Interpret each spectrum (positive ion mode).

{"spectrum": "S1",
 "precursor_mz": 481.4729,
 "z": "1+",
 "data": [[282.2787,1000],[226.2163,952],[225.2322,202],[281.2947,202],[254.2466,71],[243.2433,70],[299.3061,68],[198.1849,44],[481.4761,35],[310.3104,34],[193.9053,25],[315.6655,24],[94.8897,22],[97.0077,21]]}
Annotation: Likely formula C30H60N2O2 ([M+H]+, ion C30H61N2O2+). (p = 0.96). RT 8.9 min.
Ranked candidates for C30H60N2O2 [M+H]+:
- 0.18 CCCCCCCCCCCCCCCC(=O)NCCNC(=O)CCCCCCCCCCC (in silico)
- 0.82 not listed

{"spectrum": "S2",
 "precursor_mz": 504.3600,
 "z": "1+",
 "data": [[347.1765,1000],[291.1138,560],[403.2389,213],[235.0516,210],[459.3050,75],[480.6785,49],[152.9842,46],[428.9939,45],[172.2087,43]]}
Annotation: Unknown. RT 8.3 min.

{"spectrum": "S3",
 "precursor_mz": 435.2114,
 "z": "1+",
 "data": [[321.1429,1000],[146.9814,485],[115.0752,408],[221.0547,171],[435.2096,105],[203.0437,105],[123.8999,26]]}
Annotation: Likely formula C18H37O8P ([M+Na]+, ion C18H37NaO8P+). Class: Organic phosphoric acids and derivatives. (p = 0.98). RT 5.8 min.
Ranked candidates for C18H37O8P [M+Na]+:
- 0.11 bis(2-butoxyethyl) 2-(4-oxobutoxy)ethyl phosphate, CCCCOCCOP(=O)(OCCOCCCC)OCCOCCCC=O
- 0.08 CCCCOCCOP(=O)(OCCOCCCC)OCCOC(=O)CCC (in silico)
- 0.03 CCCCOCCOP(=O)(OCCOCCCC)OCCOC(=O)C(C)C (in silico)
- 0.78 not listed

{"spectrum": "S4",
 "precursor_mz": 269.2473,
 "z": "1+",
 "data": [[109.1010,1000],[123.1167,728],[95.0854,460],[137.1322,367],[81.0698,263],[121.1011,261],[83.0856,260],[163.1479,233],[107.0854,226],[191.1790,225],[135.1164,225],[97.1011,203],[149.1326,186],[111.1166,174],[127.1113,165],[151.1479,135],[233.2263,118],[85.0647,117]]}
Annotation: Likely formula C17H32O2 ([M+H]+, ion C17H33O2+). (p = 0.83). RT 6.2 min.

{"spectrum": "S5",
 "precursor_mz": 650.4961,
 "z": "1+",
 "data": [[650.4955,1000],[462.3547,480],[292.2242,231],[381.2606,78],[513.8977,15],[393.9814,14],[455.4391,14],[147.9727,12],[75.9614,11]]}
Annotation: Likely formula C36H69NO7 ([M+Na]+, ion C36H69NNaO7+). Class: Fatty Acyls. (p = 0.97). RT 8.3 min.

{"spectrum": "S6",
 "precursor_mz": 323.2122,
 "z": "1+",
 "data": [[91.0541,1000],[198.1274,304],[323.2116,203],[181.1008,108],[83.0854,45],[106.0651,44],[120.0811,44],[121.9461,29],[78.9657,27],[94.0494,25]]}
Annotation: Likely formula C21H26N2O ([M+H]+, ion C21H27N2O+). Class: Benzene and substituted derivatives. (p = 0.99). RT 5.9 min.
Ranked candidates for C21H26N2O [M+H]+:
- 0.35 3-Cyclohexyl-1,1-dibenzylurea, O=C(NC1CCCCC1)N(Cc1ccccc1)Cc1ccccc1
- 0.65 not listed

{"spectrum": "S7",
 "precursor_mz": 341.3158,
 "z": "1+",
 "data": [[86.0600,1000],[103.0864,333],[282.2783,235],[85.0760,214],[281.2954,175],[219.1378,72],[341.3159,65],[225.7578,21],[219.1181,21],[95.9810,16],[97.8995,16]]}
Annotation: Likely formula C20H40N2O2 ([M+H]+, ion C20H41N2O2+). (p = 0.99). RT 6.6 min.
Ranked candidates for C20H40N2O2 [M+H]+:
- 0.20 CCCCCCCCCCCCCCCC(=O)NCCNC(C)=O (in silico)
- 0.80 not listed

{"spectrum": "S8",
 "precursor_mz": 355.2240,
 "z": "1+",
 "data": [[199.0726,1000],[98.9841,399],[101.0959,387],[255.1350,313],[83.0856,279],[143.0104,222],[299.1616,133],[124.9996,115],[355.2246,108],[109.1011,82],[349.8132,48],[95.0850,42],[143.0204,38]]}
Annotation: Likely formula C16H35O6P ([M+H]+, ion C16H36O6P+). Class: Organic phosphoric acids and derivatives. (p = 0.98). RT 6.0 min.
Ranked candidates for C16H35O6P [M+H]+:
- 0.22 CCCCOCCOP(=O)(OCCCC)OCCOCCCC (in silico)
- 0.78 not listed

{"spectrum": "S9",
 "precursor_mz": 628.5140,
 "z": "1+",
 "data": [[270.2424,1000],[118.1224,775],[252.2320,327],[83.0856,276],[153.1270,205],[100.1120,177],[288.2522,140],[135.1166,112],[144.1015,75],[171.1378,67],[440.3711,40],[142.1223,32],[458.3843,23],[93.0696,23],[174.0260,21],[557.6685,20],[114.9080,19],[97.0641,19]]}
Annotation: The ion is C36H70NO7+. Class: Fatty Acyls. (p = 1.00). RT 8.2 min.

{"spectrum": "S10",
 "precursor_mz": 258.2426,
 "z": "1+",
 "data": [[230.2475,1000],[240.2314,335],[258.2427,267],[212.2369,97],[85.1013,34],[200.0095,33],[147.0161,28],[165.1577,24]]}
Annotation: Likely formula C15H31NO2 ([M+H]+, ion C15H32NO2+). (p = 0.94). RT 6.0 min.

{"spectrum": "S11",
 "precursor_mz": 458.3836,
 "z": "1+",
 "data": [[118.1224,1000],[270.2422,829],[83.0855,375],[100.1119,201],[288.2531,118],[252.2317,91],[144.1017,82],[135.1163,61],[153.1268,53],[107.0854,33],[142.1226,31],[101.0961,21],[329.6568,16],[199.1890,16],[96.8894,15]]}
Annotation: The ion is C26H52NO5+. Class: Fatty Acyls. (p = 1.00). RT 6.8 min.

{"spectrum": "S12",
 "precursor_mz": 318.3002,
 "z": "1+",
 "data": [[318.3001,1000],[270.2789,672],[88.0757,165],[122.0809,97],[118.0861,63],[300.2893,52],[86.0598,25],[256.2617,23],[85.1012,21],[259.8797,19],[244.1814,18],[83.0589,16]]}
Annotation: The ion is C18H40NO3+. (p = 0.99). RT 5.3 min.
Ranked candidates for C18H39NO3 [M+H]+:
- 0.27 N,N-bis(2-hydroxyethyl)tetradecan-1-amine oxide, CCCCCCCCCCCCCC[N+]([O-])(CCO)CCO
- 0.73 not listed

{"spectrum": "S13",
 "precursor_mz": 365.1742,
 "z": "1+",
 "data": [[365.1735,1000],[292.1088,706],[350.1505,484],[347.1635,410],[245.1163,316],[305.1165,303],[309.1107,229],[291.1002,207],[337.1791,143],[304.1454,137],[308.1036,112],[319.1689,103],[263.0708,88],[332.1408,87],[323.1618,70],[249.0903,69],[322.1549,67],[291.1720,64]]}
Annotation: The ion is C23H25O4+. (p = 0.98). RT 5.8 min.

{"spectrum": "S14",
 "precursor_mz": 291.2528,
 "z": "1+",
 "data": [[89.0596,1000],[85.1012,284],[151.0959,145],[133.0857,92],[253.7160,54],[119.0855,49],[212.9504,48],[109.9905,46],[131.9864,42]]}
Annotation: Likely formula C16H34O4 ([M+H]+, ion C16H35O4+). Class: Organooxygen compounds. (p = 0.98). RT 5.9 min.
Ranked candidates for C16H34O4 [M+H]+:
- 0.30 2-[2-(2-decoxyethoxy)ethoxy]ethanol, CCCCCCCCCCOCCOCCOCCO
- 0.16 2-[2-[2-(8-methylnonoxy)ethoxy]ethoxy]ethanol, CC(C)CCCCCCCOCCOCCOCCO
- 0.06 2-[2-[2-(7-methylnonoxy)ethoxy]ethoxy]ethanol, CCC(C)CCCCCCOCCOCCOCCO
- 0.06 2-[2-[2-(3-methylnonoxy)ethoxy]ethoxy]ethanol, CCCCCCC(C)CCOCCOCCOCCO
- 0.42 not listed

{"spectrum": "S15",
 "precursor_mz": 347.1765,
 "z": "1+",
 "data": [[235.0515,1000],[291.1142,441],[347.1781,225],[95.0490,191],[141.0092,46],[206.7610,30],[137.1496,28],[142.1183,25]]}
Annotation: Likely formula C20H27O3P ([M+H]+, ion C20H28O3P+). Class: Benzene and substituted derivatives. (p = 0.98). RT 8.4 min.
Ranked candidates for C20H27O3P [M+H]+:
- 0.11 CC(C)(C)c1ccc(O[PH](=O)Oc2ccc(C(C)(C)C)cc2)cc1 (in silico)
- 0.06 bis(4-butan-2-ylphenyl) hydrogen phosphite, CCC(C)c1ccc(OP(O)Oc2ccc(C(C)CC)cc2)cc1
- 0.04 bis(3-tert-butylphenyl) hydrogen phosphite, CC(C)(C)c1cccc(OP(O)Oc2cccc(C(C)(C)C)c2)c1
- 0.03 CC(C)(C)c1ccccc1O[PH](=O)Oc1ccccc1C(C)(C)C (in silico)
- 0.03 (4-tert-butylphenoxy)-(4-tert-butylphenyl)phosphinic acid, CC(C)(C)c1ccc(OP(=O)(O)c2ccc(C(C)(C)C)cc2)cc1
- 0.73 not listed

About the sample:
Acquired on: Q Exactive
Sample metadata: run type: blank
Data set: Homechem LCMS data
Accession: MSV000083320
